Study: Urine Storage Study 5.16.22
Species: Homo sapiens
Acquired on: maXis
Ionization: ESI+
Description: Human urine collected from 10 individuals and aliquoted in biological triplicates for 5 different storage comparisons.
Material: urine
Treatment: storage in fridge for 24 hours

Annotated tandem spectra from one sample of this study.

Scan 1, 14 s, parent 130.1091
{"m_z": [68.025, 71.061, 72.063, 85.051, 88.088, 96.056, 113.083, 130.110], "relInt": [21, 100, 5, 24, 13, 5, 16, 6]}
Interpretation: Ion C4H12N5+, likely [M+H]+ of C4H11N5; structure open. Class: Organonitrogen compounds. Confidence 1.00.
Peaks: 130.110: C4H12N5+ precursor; 113.083: C4H9N4+ loss of NH3; 88.088: C3H10N3+ loss of CH2N2; 71.061: C3H7N2+ loss of CH5N3

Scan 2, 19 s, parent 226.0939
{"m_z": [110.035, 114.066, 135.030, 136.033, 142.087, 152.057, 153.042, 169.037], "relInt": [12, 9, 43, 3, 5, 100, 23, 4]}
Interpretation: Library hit: Acyclovir; C8H11N5O3; [M+H]+; Nc1nc2c(ncn2COCCO)c(=O)[nH]1.
Peaks: 153.042: C5H5N4O2+ loss of C3H7NO; 152.057: C5H6N5O+ protonated guanine; 135.030: C5H3N4O+ loss of C3H9NO2; 110.035: C4H4N3O+ loss of C4H8N2O2

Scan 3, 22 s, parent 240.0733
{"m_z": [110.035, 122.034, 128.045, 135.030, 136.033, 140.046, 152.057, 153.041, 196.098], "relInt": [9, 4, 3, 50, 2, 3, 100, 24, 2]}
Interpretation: C8H9N5O4, [M+H]+: 9-Carboxymethoxymethylguanine or an isomer (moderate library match). Nc1nc(=O)c2ncn(COCC(=O)O)c2[nH]1.
Peaks: 152.057: C5H6N5O+ loss of C3H4O3; 135.030: C5H3N4O+ loss of C3H7NO3; 122.034: C5H4N3O+ loss of C3H6N2O3; 110.035: C4H4N3O+ loss of C4H6N2O3

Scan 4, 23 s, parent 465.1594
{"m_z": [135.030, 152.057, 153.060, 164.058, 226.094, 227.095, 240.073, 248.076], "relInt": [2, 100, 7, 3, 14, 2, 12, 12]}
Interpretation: No confident match or formula.

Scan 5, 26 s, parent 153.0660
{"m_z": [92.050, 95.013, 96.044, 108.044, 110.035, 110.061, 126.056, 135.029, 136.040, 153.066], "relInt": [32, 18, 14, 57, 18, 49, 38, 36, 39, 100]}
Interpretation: N1-Methyl-2-pyridone-5-carboxamide, Cn1cc(C(N)=O)ccc1=O; C7H8N2O2, [M+H]+. No standard was run. Class: Pyridines and derivatives. Confidence 0.95.
Peaks: 153.066: C7H9N2O2+ precursor; 136.040: C7H6NO2+ loss of NH3; 126.056: C6H8NO2+ loss of HCN; 110.061: C6H8NO+ loss of HNCO; 108.044: C6H6NO+ loss of CH3NO; 96.044: C5H6NO+ loss of C2H3NO; 95.013: C5H3O2+ loss of C2H6N2; 92.050: C6H6N+ loss of CH3NO2
Chance of each structure for C7H8N2O2 [M+H]+: N1-Methyl-2-pyridone-5-carboxamide, Cn1cc(C(N)=O)ccc1=O (0.95); not listed (0.05)
